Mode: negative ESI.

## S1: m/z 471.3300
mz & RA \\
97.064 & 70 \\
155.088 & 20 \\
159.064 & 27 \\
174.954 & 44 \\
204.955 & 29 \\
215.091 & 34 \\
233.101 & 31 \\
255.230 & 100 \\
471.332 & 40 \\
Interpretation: Ion formula C26H47O7-; adduct and structure open. Class: Glycerolipids. Retention time: 10 s. CE 25.
Assigned peaks: 159.064: C7H11O4- | 215.091: C10H15O5- | 233.101: C10H17O6- | 255.230: C16H31O2- | 471.332: C26H47O7- precursor

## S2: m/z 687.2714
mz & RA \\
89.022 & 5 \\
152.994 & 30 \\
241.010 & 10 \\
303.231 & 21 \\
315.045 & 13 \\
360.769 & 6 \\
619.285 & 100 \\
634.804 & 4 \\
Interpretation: Unknown. Retention time: 85 s. CE 25.

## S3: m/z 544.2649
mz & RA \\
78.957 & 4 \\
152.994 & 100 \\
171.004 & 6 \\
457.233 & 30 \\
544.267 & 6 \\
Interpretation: Ion formula C26H43NO9P-; adduct and structure open. Class: Glycerophospholipids. Retention time: 89 s. CE 25.
Assigned peaks: 152.994: C3H6O5P- | 171.004: C3H8O6P- | 457.233: C23H38O7P- (loss of C3H5NO2) | 544.267: C26H43NO9P- precursor

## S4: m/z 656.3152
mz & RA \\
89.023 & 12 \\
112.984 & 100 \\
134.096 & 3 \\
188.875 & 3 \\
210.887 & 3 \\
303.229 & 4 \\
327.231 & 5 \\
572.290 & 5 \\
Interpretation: Ion formula C30H52NNaO11P-; adduct and structure open. Another ion of the same compound would help confirm this. Retention time: 97 s. CE 25.
Assigned peaks: 89.023: C3H5O3- | 112.984: C2H2NaO4- | 303.229: C18H32NaO2- | 327.231: C22H31O2-

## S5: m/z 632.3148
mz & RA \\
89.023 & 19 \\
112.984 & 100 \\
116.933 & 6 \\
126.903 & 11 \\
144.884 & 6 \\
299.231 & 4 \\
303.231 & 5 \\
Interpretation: Ion formula C28H52NNaO11P-; adduct and structure open. Another ion of the same compound would help confirm this. Retention time: 99 s. CE 25.
Assigned peaks: 112.984: C2H2NaO4- | 303.231: C20H31O2-

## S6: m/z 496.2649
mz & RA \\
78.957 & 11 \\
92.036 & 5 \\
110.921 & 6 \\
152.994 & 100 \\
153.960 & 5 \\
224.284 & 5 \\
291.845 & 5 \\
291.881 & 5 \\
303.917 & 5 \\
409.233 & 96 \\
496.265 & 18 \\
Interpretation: Ion formula C22H43NO9P-; adduct and structure open. Class: Glycerophospholipids. Retention time: 109 s. CE 25.
Assigned peaks: 152.994: C3H6O5P- | 409.233: C19H38O7P- (loss of C3H5NO2) | 496.265: C22H43NO9P- precursor

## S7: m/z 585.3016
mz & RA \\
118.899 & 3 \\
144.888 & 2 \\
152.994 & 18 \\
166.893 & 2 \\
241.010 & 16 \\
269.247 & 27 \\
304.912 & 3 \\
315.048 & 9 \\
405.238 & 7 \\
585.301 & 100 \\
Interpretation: Fragments are those of a lysophosphatidylinositol. Mass fits LPI 17:0, C26H51O12P, as [M-H]-. Retention time: 117 s. CE 25.
Assigned peaks: 152.994: C3H6O5P- | 241.010: C6H10O8P- | 269.247: C17H33O2- | 405.238: C20H38O6P- | 585.301: C26H50O12P- precursor

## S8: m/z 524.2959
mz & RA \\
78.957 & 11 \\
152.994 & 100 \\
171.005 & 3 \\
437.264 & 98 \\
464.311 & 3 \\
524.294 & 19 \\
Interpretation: Ion formula C24H47NO9P-; adduct and structure open. Class: Glycerophospholipids. Retention time: 144 s. CE 25.
Assigned peaks: 152.994: C3H6O5P- | 437.264: C21H42O7P- (loss of C3H5NO2) | 524.294: C24H47NO9P- precursor

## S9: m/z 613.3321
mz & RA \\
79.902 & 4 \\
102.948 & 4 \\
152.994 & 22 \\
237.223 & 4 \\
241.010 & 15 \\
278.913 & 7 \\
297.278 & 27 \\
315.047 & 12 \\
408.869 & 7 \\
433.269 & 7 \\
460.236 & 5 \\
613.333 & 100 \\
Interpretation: Lipid: LPI 19:0 (C28H55O12P, [M-H]-). Branching and the place of the chain on the backbone are not determined. Retention time: 162 s. CE 25.
Assigned peaks: 152.994: C3H6O5P- | 241.010: C6H10O8P- | 297.278: C19H37O2- | 433.269: C22H42O6P- | 613.333: C28H54O12P- precursor

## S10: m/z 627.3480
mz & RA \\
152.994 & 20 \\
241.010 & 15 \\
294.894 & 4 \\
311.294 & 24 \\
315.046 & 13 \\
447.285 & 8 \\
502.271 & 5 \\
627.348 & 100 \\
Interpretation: Lipid: LPI 20:0 (C29H57O12P, [M-H]-). Retention time: 194 s. CE 25.
Assigned peaks: 152.994: C3H6O5P- | 241.010: C6H10O8P- | 311.294: C20H39O2- | 315.046: C9H16O10P- | 447.285: C23H44O6P- | 627.348: C29H56O12P- precursor

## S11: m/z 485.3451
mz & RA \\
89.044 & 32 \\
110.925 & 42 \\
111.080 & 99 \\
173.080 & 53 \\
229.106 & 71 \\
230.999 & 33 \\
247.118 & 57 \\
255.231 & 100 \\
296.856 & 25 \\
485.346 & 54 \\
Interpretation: C27H49O7-; most likely C27H50O7 as [M-H]-. No structure assigned. Class: Glycerolipids. Retention time: 266 s. CE 25.
Assigned peaks: 111.080: C7H11O- | 173.080: C8H13O4- | 229.106: C11H17O5- | 255.231: C16H31O2- | 485.346: C27H49O7- precursor

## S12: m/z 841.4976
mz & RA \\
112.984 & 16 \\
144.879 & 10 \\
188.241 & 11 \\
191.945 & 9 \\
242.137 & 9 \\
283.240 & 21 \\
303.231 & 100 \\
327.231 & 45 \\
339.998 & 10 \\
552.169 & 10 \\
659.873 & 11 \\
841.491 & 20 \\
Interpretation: C48H74O10P-; most likely C48H75O10P as [M-H]-. No structure assigned. Class: Glycerophospholipids. Retention time: 374 s. CE 25.
Assigned peaks: 283.240: C21H31- | 303.231: C20H31O2- | 327.231: C22H31O2- | 841.491: C48H74O10P- precursor

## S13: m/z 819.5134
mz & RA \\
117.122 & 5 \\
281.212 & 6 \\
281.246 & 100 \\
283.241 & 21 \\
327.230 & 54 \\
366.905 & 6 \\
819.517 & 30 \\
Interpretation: C46H76O10P-; most likely C46H77O10P as [M-H]-. No structure assigned. Class: Glycerophospholipids. Retention time: 432 s. CE 25.
Assigned peaks: 281.246: C18H33O2- | 283.241: C21H31- | 327.230: C22H31O2- | 819.517: C46H76O10P- precursor

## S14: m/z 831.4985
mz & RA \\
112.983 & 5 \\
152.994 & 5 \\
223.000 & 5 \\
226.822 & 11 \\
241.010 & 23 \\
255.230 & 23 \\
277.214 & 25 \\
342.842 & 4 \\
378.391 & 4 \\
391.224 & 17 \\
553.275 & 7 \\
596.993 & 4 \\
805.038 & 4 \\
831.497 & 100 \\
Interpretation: Fragments are those of a phosphatidylinositol. Mass fits PI 16:0_18:3, C43H77O13P, as [M-H]-. Retention time: 448 s. CE 25.
Assigned peaks: 152.994: C3H6O5P- | 223.000: C6H8O7P- | 241.010: C6H10O8P- | 255.230: C16H31O2- | 391.224: C26H31O3- | 553.275: C25H46O11P- | 831.497: C43H76O13P- precursor

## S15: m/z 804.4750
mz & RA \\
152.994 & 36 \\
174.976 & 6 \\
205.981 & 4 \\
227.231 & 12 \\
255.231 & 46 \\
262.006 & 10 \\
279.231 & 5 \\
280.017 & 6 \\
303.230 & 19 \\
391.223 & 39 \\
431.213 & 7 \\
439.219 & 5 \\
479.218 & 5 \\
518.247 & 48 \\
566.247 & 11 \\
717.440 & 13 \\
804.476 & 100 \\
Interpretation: Ion formula C42H72NNaO10P-; adduct and structure open. Class: Glycerophospholipids. Another ion of the same compound would help confirm this. Retention time: 482 s. CE 25.
Assigned peaks: 174.976: C3H5NaO5P- | 255.231: C16H31O2- | 279.231: C18H31O2- | 280.017: C6H12NNaO8P- | 303.230: C20H31O2- | 439.219: C21H37NaO6P- | 479.218: C25H36O7P- | 566.247: C28H41NO9P- | 804.476: C42H72NNaO10P- precursor

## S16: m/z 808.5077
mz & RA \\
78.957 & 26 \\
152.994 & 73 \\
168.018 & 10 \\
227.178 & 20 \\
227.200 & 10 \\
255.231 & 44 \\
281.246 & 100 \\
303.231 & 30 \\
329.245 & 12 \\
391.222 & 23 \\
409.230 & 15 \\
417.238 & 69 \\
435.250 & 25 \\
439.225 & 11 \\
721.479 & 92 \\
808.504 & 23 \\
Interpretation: Lipid: PS 38:5 (C44H76NO10P, [M-H]-). Retention time: 487 s. CE 25.
Assigned peaks: 152.994: C3H6O5P- | 227.200: C14H27O2- | 255.231: C16H31O2- | 281.246: C18H33O2- | 303.231: C20H31O2- | 329.245: C22H33O2- | 391.222: C19H36O6P- | 417.238: C21H38O6P- | 435.250: C28H35O4- | 439.225: C30H31O3- | 808.504: C44H75NO10P- precursor

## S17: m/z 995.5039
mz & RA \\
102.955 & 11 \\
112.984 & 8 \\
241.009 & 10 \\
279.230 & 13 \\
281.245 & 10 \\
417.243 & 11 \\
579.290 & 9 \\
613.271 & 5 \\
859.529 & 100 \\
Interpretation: Not annotated. Retention time: 489 s. CE 25.

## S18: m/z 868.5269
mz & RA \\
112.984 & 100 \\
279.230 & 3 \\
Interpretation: Ion formula C44H80NNaO12P-; adduct and structure open. Another ion of the same compound would help confirm this. Retention time: 490 s. CE 25.
Assigned peaks: 112.984: C2H2NaO4-

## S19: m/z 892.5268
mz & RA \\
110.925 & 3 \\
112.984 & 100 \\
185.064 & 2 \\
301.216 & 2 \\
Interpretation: Ion formula C46H80NNaO12P-; adduct and structure open. Another ion of the same compound would help confirm this. Retention time: 493 s. CE 25.
Assigned peaks: 112.984: C2H2NaO4-

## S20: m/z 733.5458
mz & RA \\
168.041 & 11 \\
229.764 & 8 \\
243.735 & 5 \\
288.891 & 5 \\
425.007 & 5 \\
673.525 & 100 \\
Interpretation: sphingomyelin; SM 33:1;O2; C38H77N2O6P; [M+HCOO]-. Sum composition; the individual chains are not resolved. Retention time: 495 s. CE 25.
Assigned peaks: 168.041: C4H11NO4P- | 673.525: C37H74N2O6P- (loss of C2H4O2)

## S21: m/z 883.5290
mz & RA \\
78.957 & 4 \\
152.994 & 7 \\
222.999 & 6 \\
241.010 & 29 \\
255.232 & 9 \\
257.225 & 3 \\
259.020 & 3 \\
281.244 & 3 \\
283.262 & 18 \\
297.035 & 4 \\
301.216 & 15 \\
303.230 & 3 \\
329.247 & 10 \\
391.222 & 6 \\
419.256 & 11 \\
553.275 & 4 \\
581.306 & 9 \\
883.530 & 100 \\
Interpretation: Level 3: PI 38:5 | C47H81O13P | [M-H]-. Sum composition; the individual chains are not resolved. Retention time: 501 s. CE 25.
Assigned peaks: 152.994: C3H6O5P- | 222.999: C6H8O7P- | 241.010: C6H10O8P- | 255.232: C16H31O2- | 257.225: C19H29- | 259.020: C6H12O9P- | 283.262: C18H35O2- | 297.035: C9H14O9P- | 301.216: C20H29O2- | 303.230: C20H31O2- | 329.247: C22H33O2- | 391.222: C19H36O6P- | 419.256: C28H35O3- | 553.275: C25H46O11P- | 581.306: C27H50O11P- | 883.530: C47H80O13P- precursor

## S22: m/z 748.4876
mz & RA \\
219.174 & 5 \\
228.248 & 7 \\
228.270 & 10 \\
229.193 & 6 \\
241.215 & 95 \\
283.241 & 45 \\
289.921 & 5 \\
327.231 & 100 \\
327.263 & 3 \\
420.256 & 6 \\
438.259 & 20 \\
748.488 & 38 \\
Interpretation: C42H71NO8P-; most likely C42H72NO8P as [M-H]-. No structure assigned. Class: Glycerophospholipids. Retention time: 507 s. CE 25.
Assigned peaks: 219.174: C15H23O- | 241.215: C15H29O2- | 283.241: C21H31- | 327.231: C22H31O2- | 438.259: C20H41NO7P- | 748.488: C42H71NO8P- precursor

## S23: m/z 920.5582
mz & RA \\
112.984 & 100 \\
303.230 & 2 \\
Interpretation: Ion formula C48H84NNaO12P-; adduct and structure open. Another ion of the same compound would help confirm this. Retention time: 547 s. CE 25.
Assigned peaks: 112.984: C2H2NaO4-

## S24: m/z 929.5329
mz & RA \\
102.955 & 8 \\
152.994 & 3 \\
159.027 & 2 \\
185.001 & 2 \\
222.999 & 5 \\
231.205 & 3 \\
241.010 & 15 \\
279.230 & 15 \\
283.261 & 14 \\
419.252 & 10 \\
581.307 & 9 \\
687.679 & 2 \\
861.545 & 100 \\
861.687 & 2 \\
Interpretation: Lipid PI 36:2 (C45H83O13P, [M-H+HCOONa]-); chains and positions are not fixed. Another ion of the same compound would help confirm this. Retention time: 552 s. CE 25.
Assigned peaks: 102.955: HNaO3P- | 279.230: C18H31O2- | 283.261: C18H35O2- | 861.545: C45H82O13P- (loss of CHNaO2)

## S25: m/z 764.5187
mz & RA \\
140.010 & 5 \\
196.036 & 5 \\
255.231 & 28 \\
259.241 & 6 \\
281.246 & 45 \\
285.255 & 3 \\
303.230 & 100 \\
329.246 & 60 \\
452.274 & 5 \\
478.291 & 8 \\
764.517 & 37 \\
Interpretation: PE 38:5, C43H76NO8P, [M-H]-; phosphatidylethanolamine by its class-specific fragments. Retention time: 565 s. CE 25.
Assigned peaks: 140.010: C2H7NO4P- | 196.036: C5H11NO5P- | 255.231: C16H31O2- | 259.241: C19H31- | 281.246: C18H33O2- | 303.230: C20H31O2- | 329.246: C22H33O2- | 452.274: C21H43NO7P- | 478.291: C23H45NO7P- | 764.517: C43H75NO8P- precursor

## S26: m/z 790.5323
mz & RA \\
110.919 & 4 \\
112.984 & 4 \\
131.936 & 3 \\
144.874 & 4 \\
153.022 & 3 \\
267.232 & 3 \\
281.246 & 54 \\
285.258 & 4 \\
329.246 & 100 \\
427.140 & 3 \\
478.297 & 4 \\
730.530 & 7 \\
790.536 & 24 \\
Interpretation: C45H77NO8P-; most likely C45H78NO8P as [M-H]-. No structure assigned. Class: Glycerophospholipids. Retention time: 570 s. CE 25.
Assigned peaks: 281.246: C18H33O2- | 329.246: C22H33O2- | 790.536: C45H77NO8P- precursor

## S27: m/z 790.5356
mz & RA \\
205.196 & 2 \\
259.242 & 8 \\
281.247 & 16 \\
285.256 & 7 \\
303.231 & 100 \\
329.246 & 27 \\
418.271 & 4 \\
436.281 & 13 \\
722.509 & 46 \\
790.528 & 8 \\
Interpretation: C45H77NO8P-; most likely C45H78NO8P as [M-H]-. No structure assigned. Class: Glycerophospholipids. Retention time: 595 s. CE 25.
Assigned peaks: 259.242: C19H31- | 281.247: C18H33O2- | 285.256: C21H33- | 303.231: C20H31O2- | 329.246: C22H33O2- | 436.281: C21H43NO6P- | 722.509: C41H73NO7P- (loss of C4H4O) | 790.528: C45H77NO8P- precursor

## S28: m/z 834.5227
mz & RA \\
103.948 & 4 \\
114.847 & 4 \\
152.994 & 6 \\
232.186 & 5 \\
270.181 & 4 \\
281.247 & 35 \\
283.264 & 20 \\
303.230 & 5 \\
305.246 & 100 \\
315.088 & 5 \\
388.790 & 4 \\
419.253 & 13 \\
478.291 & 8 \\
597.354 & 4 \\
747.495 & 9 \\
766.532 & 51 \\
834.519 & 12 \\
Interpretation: phosphatidylserine; PS 20:3_20:3; C46H78NO10P; [M-H]-. Chain lengths come from the fragments; sn-positions and double-bond positions are open. Retention time: 599 s. CE 25.
Assigned peaks: 152.994: C3H6O5P- | 270.181: C11H29NO4P- | 281.247: C18H33O2- | 303.230: C20H31O2- | 305.246: C20H33O2- | 419.253: C21H40O6P- | 834.519: C46H77NO10P- precursor

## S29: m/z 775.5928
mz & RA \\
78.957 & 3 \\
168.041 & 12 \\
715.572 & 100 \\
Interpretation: Lipid SM 36:1;O2 (C41H83N2O6P, [M+HCOO]-); chains and positions are not fixed. Retention time: 606 s. CE 25.
Assigned peaks: 168.041: C4H11NO4P- | 715.572: C40H80N2O6P- (loss of C2H4O2)

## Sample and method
Source: Mus musculus
Acquired on: Thermo Q Exactive Plus Orbitrap
Time: 16 weeks
Treatment: normal diet
Method: negative mode, reversed phase C18
Genotype: LBP overexpression knock-in (LBP KI/KI)
Material: liver
This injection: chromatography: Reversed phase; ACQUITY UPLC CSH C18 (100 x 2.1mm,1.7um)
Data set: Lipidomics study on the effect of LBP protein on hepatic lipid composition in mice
